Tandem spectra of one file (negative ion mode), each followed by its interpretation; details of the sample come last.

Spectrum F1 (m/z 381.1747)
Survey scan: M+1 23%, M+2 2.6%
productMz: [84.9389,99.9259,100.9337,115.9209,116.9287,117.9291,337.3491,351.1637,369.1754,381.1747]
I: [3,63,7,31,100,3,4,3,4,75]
No annotation. Retention time: 15.4 min. Energy setting: 30.

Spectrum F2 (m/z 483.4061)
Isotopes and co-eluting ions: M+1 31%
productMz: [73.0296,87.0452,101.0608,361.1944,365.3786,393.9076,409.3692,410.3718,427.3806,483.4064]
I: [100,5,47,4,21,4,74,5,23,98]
The ion is C29H55O5-. Estimated probability 0.97. Retention time: 16.1 min. Energy setting: 30.
Peak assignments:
- 73.0296 = C3H5O2-
- 87.0452 = C4H7O2-
- 101.0608 = C5H9O2-
- 365.3786 = C25H49O-
- 409.3692 = C26H49O3-
- 427.3806 = C26H51O4-
- 483.4064 = C29H55O5- (precursor)

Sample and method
MS platform: Thermo Scientific Q Exactive Plus
